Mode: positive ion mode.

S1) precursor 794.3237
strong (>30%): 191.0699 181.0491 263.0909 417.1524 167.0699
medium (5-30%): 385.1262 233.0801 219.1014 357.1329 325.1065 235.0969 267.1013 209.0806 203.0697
Ion formula C38H52NO17+; adduct and structure open. Likely class: Lignan glycosides. Estimated probability 0.94. Observed at 5.0 min.
Annotated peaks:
  417.1524: C32H19N+•
  357.1329: C20H21O6+
  325.1065: C19H17O5+
  267.1013: C17H15O3+
  263.0909: C14H15O5+
  235.0969: C13H15O4+
  233.0801: C13H13O4+
  219.1014: C13H15O3+
  209.0806: C11H13O4+
  203.0697: C12H11O3+
  191.0699: C11H11O3+
  181.0491: C9H9O4+
  167.0699: C9H11O3+

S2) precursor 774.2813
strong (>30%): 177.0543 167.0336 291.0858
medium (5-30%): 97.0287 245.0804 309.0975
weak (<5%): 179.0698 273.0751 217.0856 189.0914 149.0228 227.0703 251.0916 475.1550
C34H48NO19+; most likely C34H44O19 as [M+NH4]+. No structure assigned. Estimated probability 0.99. Observed at 4.9 min.
Annotated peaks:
  309.0975: C15H17O7+
  291.0858: C15H15O6+
  273.0751: C15H13O5+
  245.0804: C14H13O4+
  179.0698: C10H11O3+
  177.0543: C10H9O3+
  167.0336: C8H7O4+
  97.0287: C5H5O2+

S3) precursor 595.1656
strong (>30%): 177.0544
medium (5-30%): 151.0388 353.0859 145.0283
Ion formula C27H31O15+; adduct and structure open. Estimated probability 1.00. Observed at 4.9 min.
Annotated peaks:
  353.0859: C16H17O9+
  177.0544: C10H9O3+
  151.0388: C8H7O3+
  145.0283: C9H5O2+

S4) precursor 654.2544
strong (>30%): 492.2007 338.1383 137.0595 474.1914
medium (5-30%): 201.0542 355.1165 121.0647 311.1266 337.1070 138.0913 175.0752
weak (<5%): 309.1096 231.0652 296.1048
C34H40NO12+; most likely C34H39NO12 as [M+H]+. No structure assigned. Estimated probability 0.95. Observed at 4.8 min.
Annotated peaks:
  492.2007: C28H30NO7+ (loss of C6H10O5)
  474.1914: C28H28NO6+ (loss of C6H12O6)
  355.1165: C20H19O6+
  338.1383: C20H20NO4+
  337.1070: C20H17O5+
  311.1266: C19H19O4+
  231.0652: C13H11O4+
  201.0542: C12H9O3+
  175.0752: C11H11O2+
  138.0913: C8H12NO+
  137.0595: C8H9O2+
  121.0647: C8H9O+

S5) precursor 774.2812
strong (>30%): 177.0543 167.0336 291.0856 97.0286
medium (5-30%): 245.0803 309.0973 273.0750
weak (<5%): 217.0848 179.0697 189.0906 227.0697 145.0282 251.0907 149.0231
C34H48NO19+; most likely C34H44O19 as [M+NH4]+. No structure assigned. Estimated probability 0.99. Observed at 4.8 min.
Annotated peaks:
  309.0973: C15H17O7+
  291.0856: C15H15O6+
  273.0750: C15H13O5+
  245.0803: C14H13O4+
  177.0543: C10H9O3+
  167.0336: C8H7O4+
  97.0286: C5H5O2+

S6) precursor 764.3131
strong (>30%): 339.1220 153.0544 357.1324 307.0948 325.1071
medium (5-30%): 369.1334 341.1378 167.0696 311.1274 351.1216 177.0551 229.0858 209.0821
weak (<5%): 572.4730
C37H50NO16+; most likely C37H46O16 as [M+NH4]+. No structure assigned. Estimated probability 0.94. Observed at 4.9 min.
Annotated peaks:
  369.1334: C21H21O6+
  357.1324: C20H21O6+
  351.1216: C21H19O5+
  341.1378: C20H21O5+
  339.1220: C20H19O5+
  325.1071: C19H17O5+
  311.1274: C19H19O4+
  229.0858: C14H13O3+
  177.0551: C10H9O3+
  167.0696: C9H11O3+
  153.0544: C8H9O3+

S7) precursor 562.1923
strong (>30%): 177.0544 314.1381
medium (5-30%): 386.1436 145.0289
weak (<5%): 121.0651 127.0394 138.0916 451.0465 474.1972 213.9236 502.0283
C27H32NO12+; most likely C27H31NO12 as [M+H]+. No structure assigned. Likely class: Organooxygen compounds. Estimated probability 0.98. Observed at 5.0 min.
Annotated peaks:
  386.1436: C17H24NO9+ (loss of C10H8O3)
  314.1381: C18H20NO4+
  177.0544: C10H9O3+
  145.0289: C9H5O2+
  121.0651: C8H9O+

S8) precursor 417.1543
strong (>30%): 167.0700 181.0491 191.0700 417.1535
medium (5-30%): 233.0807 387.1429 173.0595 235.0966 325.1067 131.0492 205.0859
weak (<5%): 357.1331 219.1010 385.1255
Ion formula C22H25O8+; adduct and structure open. Likely class: Furanoid lignans. Estimated probability 1.00. Observed at 4.9 min.
Annotated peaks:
  417.1535: C22H25O8+ precursor
  387.1429: C21H23O7+ (loss of CH2O)
  325.1067: C19H17O5+ (loss of C3H8O3)
  235.0966: C13H15O4+ (loss of C9H10O4)
  233.0807: C13H13O4+ (loss of C9H12O4)
  205.0859: C12H13O3+
  191.0700: C11H11O3+
  181.0491: C9H9O4+
  173.0595: C11H9O2+
  167.0700: C9H11O3+
  131.0492: C9H7O+

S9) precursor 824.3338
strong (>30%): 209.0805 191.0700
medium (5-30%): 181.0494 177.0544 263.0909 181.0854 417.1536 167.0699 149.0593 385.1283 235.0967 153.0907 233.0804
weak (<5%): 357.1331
C39H54NO18+; most likely C39H50O18 as [M+NH4]+. No structure assigned. Likely class: Lignan glycosides. Estimated probability 0.98. Observed at 5.0 min.
Annotated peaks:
  417.1536: C22H25O8+
  385.1283: C21H21O7+
  263.0909: C14H15O5+
  235.0967: C13H15O4+
  233.0804: C13H13O4+
  209.0805: C11H13O4+
  191.0700: C11H11O3+
  181.0854: C10H13O3+
  181.0494: C9H9O4+
  177.0544: C10H9O3+
  167.0699: C9H11O3+
  153.0907: C9H13O2+
  149.0593: C9H9O2+
Candidates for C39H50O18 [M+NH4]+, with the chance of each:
  COc1cc(C2OCC3C(c4cc(OC)c(OC(CO)C(O)c5cc(OC)c(OC6OC(CO)C(O)C(O)C6O)c(OC)c5)c(OC)c4)OCC23)cc(OC)c1O, p=0.09
  COc1cc(C(O)C(CO)Oc2c(OC)cc(C3OCC4C(c5cc(OC)c(OC6OC(CO)C(O)C(O)C6O)c(OC)c5)OCC34)cc2OC)cc(OC)c1O, p=0.07
  none of these, p=0.84

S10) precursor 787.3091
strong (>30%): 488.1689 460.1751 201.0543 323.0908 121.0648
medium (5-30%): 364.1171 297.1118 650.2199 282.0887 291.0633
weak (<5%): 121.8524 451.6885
C42H47N2O13+; most likely C42H46N2O13 as [M+H]+. No structure assigned. Likely class: Lignan glycosides. Estimated probability 0.95. Observed at 5.0 min.
Annotated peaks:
  488.1689: C28H26NO7+
  460.1751: C27H26NO6+
  364.1171: C21H18NO5+
  323.0908: C19H15O5+
  297.1118: C18H17O4+
  201.0543: C12H9O3+
  121.0648: C8H9O+

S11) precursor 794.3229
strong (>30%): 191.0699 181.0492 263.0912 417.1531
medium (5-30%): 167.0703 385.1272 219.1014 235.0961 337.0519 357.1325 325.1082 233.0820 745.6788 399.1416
C38H52NO17+; most likely C38H48O17 as [M+NH4]+. No structure assigned. Estimated probability 0.93. Observed at 5.0 min.
Annotated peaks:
  417.1531: C22H25O8+
  385.1272: C21H21O7+
  357.1325: C20H21O6+
  263.0912: C14H15O5+
  235.0961: C13H15O4+
  219.1014: C13H15O3+
  191.0699: C11H11O3+
  181.0492: C9H9O4+
  167.0703: C9H11O3+

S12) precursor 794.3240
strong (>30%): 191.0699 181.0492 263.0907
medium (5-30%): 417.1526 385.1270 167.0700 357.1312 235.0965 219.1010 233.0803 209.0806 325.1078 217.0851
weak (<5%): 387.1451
C38H52NO17+; most likely C38H48O17 as [M+NH4]+. No structure assigned. Likely class: Lignan glycosides. Estimated probability 0.94. Observed at 5.0 min.
Annotated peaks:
  417.1526: C22H25O8+
  385.1270: C21H21O7+
  325.1078: C19H17O5+
  263.0907: C14H15O5+
  235.0965: C13H15O4+
  233.0803: C13H13O4+
  219.1010: C13H15O3+
  217.0851: C13H13O3+
  209.0806: C11H13O4+
  191.0699: C11H11O3+
  181.0492: C9H9O4+
  167.0700: C9H11O3+

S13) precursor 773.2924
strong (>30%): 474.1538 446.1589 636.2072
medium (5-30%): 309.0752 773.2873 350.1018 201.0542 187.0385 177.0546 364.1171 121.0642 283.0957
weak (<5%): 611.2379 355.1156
Not annotated. Observed at 4.8 min.

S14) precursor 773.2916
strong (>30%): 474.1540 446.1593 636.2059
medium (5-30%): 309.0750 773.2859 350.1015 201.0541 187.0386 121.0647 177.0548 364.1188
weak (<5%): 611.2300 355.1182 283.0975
Unassigned. Observed at 4.9 min.

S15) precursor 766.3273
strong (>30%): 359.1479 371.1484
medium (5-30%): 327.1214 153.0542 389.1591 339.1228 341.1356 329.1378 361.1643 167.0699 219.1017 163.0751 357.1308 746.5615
C37H52NO16+; most likely C37H48O16 as [M+NH4]+. No structure assigned. Likely class: 2-arylbenzofuran flavonoids. Estimated probability 0.97. Observed at 4.9 min.
Annotated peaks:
  389.1591: C21H25O7+
  371.1484: C21H23O6+
  361.1643: C20H25O6+
  359.1479: C20H23O6+
  339.1228: C20H19O5+
  329.1378: C19H21O5+
  327.1214: C19H19O5+
  219.1017: C13H15O3+
  167.0699: C9H11O3+
  163.0751: C10H11O2+
  153.0542: C8H9O3+

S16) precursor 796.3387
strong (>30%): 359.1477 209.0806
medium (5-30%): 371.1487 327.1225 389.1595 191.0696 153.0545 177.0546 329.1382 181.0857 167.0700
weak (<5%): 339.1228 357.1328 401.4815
C38H54NO17+; most likely C38H50O17 as [M+NH4]+. No structure assigned. Estimated probability 0.96. Observed at 4.8 min.
Annotated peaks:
  389.1595: C21H25O7+
  371.1487: C21H23O6+
  359.1477: C20H23O6+
  357.1328: C20H21O6+
  339.1228: C20H19O5+
  329.1382: C19H21O5+
  327.1225: C19H19O5+
  209.0806: C11H13O4+
  191.0696: C11H11O3+
  181.0857: C10H13O3+
  177.0546: C10H9O3+
  167.0700: C9H11O3+
  153.0545: C8H9O3+

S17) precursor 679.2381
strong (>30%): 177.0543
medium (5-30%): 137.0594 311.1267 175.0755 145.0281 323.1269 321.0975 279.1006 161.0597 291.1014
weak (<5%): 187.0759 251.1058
Ion formula C36H39O13+; adduct and structure open. Estimated probability 0.98. Observed at 4.9 min.
Annotated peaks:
  323.1269: C20H19O4+
  321.0975: C16H17O7+
  311.1267: C19H19O4+
  291.1014: C19H15O3+
  279.1006: C18H15O3+
  177.0543: C10H9O3+
  175.0755: C11H11O2+
  161.0597: C10H9O2+
  145.0281: C9H5O2+
  137.0594: C8H9O2+

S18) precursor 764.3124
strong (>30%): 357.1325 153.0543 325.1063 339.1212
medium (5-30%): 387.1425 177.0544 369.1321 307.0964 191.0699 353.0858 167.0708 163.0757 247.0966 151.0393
C37H50NO16+; most likely C37H46O16 as [M+NH4]+. No structure assigned. Estimated probability 0.95. Observed at 4.9 min.
Annotated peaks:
  387.1425: C21H23O7+
  369.1321: C21H21O6+
  357.1325: C20H21O6+
  353.0858: C16H17O9+
  339.1212: C20H19O5+
  325.1063: C19H17O5+
  307.0964: C19H15O4+
  247.0966: C14H15O4+
  191.0699: C11H11O3+
  177.0544: C10H9O3+
  167.0708: C9H11O3+
  163.0757: C10H11O2+
  153.0543: C8H9O3+
  151.0393: C8H7O3+
Candidates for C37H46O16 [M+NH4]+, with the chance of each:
  COc1cc(C(O)C(CO)Oc2c(OC)cc(C3Oc4c(OC)cc(C=CCO)cc4C3COC3OC(CO)C(O)C(O)C3O)cc2OC)ccc1O, p=0.12
  COc1cc(C(O)C(CO)Oc2c(OC)cc(C3Oc4c(OC)cc(C=CCO)cc4C3CO)cc2OC)ccc1OC1OC(CO)C(O)C(O)C1O (in silico), p=0.03
  none of these, p=0.85

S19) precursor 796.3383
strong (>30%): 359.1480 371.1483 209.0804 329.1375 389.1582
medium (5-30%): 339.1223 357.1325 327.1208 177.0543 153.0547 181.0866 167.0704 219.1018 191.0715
C38H54NO17+; most likely C38H50O17 as [M+NH4]+. No structure assigned. Estimated probability 0.93. Observed at 4.8 min.
Annotated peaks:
  389.1582: C21H25O7+
  371.1483: C21H23O6+
  359.1480: C20H23O6+
  357.1325: C20H21O6+
  339.1223: C20H19O5+
  329.1375: C19H21O5+
  219.1018: C13H15O3+
  209.0804: C11H13O4+
  181.0866: C10H13O3+
  177.0543: C10H9O3+
  167.0704: C9H11O3+
  153.0547: C8H9O3+

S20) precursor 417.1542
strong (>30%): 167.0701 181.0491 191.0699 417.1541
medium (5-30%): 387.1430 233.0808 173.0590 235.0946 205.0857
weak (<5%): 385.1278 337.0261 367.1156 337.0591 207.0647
Ion formula C22H25O8+; adduct and structure open. Estimated probability 1.00. Observed at 5.0 min.
Annotated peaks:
  417.1541: C22H25O8+ precursor
  387.1430: C21H23O7+ (loss of CH2O)
  385.1278: C21H21O7+ (loss of CH4O)
  233.0808: C13H13O4+ (loss of C9H12O4)
  207.0647: C11H11O4+
  205.0857: C12H13O3+
  191.0699: C11H11O3+
  181.0491: C9H9O4+
  173.0590: C11H9O2+
  167.0701: C9H11O3+

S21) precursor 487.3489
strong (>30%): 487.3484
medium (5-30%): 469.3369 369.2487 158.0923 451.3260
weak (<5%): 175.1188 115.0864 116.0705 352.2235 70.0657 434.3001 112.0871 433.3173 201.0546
C24H47N4O6+; most likely C24H46N4O6 as [M+H]+. No structure assigned. Likely class: Carboxylic acids and derivatives. Estimated probability 0.97. Observed at 4.9 min.
Annotated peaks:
  487.3484: C24H47N4O6+ precursor
  469.3369: C24H45N4O5+ (loss of H2O)
  451.3260: C24H43N4O4+ (loss of 2 H2O)
  434.3001: C24H40N3O4+ (loss of 2 H2O + NH3)
  433.3173: C24H41N4O3+ (loss of 3 H2O)
  369.2487: C18H33N4O4+ (loss of C6H14O2)
  352.2235: C20H32O5+•
  201.0546: C12H9O3+
  175.1188: C6H15N4O2+
  158.0923: C6H12N3O2+
  116.0705: C5H10NO2+
  115.0864: C5H11N2O+
  112.0871: C5H10N3+
  70.0657: C4H8N+

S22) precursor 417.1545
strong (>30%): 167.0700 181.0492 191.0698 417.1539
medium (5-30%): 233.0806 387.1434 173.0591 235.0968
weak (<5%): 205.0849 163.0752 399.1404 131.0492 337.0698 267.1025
Ion formula C22H25O8+; adduct and structure open. Likely class: Furanoid lignans. Estimated probability 1.00. Observed at 5.0 min.
Annotated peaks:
  417.1539: C22H25O8+ precursor
  387.1434: C21H23O7+ (loss of CH2O)
  235.0968: C13H15O4+ (loss of C9H10O4)
  233.0806: C13H13O4+ (loss of C9H12O4)
  205.0849: C12H13O3+
  191.0698: C11H11O3+
  181.0492: C9H9O4+
  173.0591: C11H9O2+
  167.0700: C9H11O3+
  163.0752: C10H11O2+

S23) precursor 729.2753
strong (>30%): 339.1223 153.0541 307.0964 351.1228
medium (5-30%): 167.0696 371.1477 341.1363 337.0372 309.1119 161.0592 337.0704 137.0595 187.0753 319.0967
Ion formula C37H45O15+; adduct and structure open. Estimated probability 0.92. Observed at 4.8 min.
Annotated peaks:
  371.1477: C21H23O6+
  351.1228: C21H19O5+
  339.1223: C20H19O5+
  337.0704: C19H13O6+
  319.0967: C20H15O4+
  309.1119: C19H17O4+
  307.0964: C19H15O4+
  187.0753: C12H11O2+
  167.0696: C9H11O3+
  161.0592: C10H9O2+
  153.0541: C8H9O3+
  137.0595: C8H9O2+

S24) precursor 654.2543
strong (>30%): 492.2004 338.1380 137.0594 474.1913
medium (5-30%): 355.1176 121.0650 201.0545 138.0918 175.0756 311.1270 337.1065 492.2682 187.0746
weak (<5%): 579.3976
C34H40NO12+; most likely C34H39NO12 as [M+H]+. No structure assigned. Estimated probability 0.95. Observed at 4.9 min.
Annotated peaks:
  492.2004: C28H30NO7+ (loss of C6H10O5)
  474.1913: C28H28NO6+ (loss of C6H12O6)
  355.1176: C20H19O6+
  338.1380: C20H20NO4+
  337.1065: C20H17O5+
  311.1270: C19H19O4+
  201.0545: C12H9O3+
  187.0746: C12H11O2+
  175.0756: C11H11O2+
  138.0918: C8H12NO+
  137.0594: C8H9O2+
  121.0650: C8H9O+

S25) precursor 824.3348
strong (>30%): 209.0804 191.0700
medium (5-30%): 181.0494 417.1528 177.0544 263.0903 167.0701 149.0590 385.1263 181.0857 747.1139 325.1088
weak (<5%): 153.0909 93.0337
C39H54NO18+; most likely C39H50O18 as [M+NH4]+. No structure assigned. Likely class: Lignan glycosides. Estimated probability 0.98. Observed at 5.0 min.
Annotated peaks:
  417.1528: C22H25O8+
  263.0903: C14H15O5+
  209.0804: C11H13O4+
  191.0700: C11H11O3+
  181.0857: C10H13O3+
  181.0494: C9H9O4+
  177.0544: C10H9O3+
  167.0701: C9H11O3+
  153.0909: C9H13O2+
  149.0590: C9H9O2+
  93.0337: C6H5O+
Candidates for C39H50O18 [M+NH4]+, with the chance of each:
  COc1cc(C2OCC3C(c4cc(OC)c(OC(CO)C(O)c5cc(OC)c(OC6OC(CO)C(O)C(O)C6O)c(OC)c5)c(OC)c4)OCC23)cc(OC)c1O, p=0.09
  COc1cc(C(O)C(CO)Oc2c(OC)cc(C3OCC4C(c5cc(OC)c(OC6OC(CO)C(O)C(O)C6O)c(OC)c5)OCC34)cc2OC)cc(OC)c1O, p=0.07
  none of these, p=0.84

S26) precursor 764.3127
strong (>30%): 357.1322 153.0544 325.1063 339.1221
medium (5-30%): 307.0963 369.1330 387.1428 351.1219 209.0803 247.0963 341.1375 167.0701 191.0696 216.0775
C37H50NO16+; most likely C37H46O16 as [M+NH4]+. No structure assigned. Likely class: 2-arylbenzofuran flavonoids. Estimated probability 0.98. Observed at 4.8 min.
Annotated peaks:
  387.1428: C21H23O7+
  369.1330: C21H21O6+
  357.1322: C20H21O6+
  351.1219: C21H19O5+
  341.1375: C20H21O5+
  339.1221: C20H19O5+
  325.1063: C19H17O5+
  307.0963: C19H15O4+
  247.0963: C14H15O4+
  209.0803: C11H13O4+
  191.0696: C11H11O3+
  167.0701: C9H11O3+
  153.0544: C8H9O3+
Candidates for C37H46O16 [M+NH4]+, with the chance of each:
  COc1cc(C(O)C(CO)Oc2c(OC)cc(C3Oc4c(OC)cc(C=CCO)cc4C3COC3OC(CO)C(O)C(O)C3O)cc2OC)ccc1O, p=0.13
  COc1cc(C(O)C(CO)Oc2c(OC)cc(C3Oc4c(OC)cc(C=CCO)cc4C3CO)cc2OC)ccc1OC1OC(CO)C(O)C(O)C1O (in silico), p=0.03
  none of these, p=0.84

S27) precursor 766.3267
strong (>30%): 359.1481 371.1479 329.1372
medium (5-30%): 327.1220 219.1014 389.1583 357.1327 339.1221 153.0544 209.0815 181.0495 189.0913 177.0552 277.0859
C37H52NO16+; most likely C37H48O16 as [M+NH4]+. No structure assigned. Estimated probability 0.96. Observed at 4.8 min.
Annotated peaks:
  389.1583: C21H25O7+
  371.1479: C21H23O6+
  359.1481: C20H23O6+
  357.1327: C20H21O6+
  339.1221: C20H19O5+
  329.1372: C19H21O5+
  327.1220: C19H19O5+
  277.0859: C18H13O3+
  219.1014: C13H15O3+
  209.0815: C11H13O4+
  189.0913: C12H13O2+
  181.0495: C9H9O4+
  177.0552: C10H9O3+
  153.0544: C8H9O3+

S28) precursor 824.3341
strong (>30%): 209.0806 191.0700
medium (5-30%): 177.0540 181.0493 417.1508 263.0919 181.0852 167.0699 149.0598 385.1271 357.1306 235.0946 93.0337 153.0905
Ion formula C39H54NO18+; adduct and structure open. Likely class: Lignan glycosides. Estimated probability 0.98. Observed at 4.9 min.
Annotated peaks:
  417.1508: C32H19N+•
  385.1271: C21H21O7+
  263.0919: C14H15O5+
  209.0806: C11H13O4+
  191.0700: C11H11O3+
  181.0852: C10H13O3+
  181.0493: C9H9O4+
  177.0540: C10H9O3+
  167.0699: C9H11O3+
  153.0905: C9H13O2+
  149.0598: C9H9O2+
  93.0337: C6H5O+

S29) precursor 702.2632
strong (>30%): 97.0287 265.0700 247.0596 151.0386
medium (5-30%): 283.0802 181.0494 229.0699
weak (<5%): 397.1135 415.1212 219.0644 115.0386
Unknown. Observed at 5.0 min.

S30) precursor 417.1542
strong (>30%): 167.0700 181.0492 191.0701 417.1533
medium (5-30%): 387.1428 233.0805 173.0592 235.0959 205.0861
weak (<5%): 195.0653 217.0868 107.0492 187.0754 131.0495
Ion formula C22H25O8+; adduct and structure open. Likely class: Furanoid lignans. Estimated probability 1.00. Observed at 5.0 min.
Annotated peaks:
  417.1533: C22H25O8+ precursor
  387.1428: C21H23O7+ (loss of CH2O)
  235.0959: C13H15O4+ (loss of C9H10O4)
  233.0805: C13H13O4+ (loss of C9H12O4)
  205.0861: C12H13O3+
  191.0701: C11H11O3+
  181.0492: C9H9O4+
  173.0592: C11H9O2+
  167.0700: C9H11O3+

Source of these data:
Source: Atriplex canescens
Instrument: Orbitrap Fusion
This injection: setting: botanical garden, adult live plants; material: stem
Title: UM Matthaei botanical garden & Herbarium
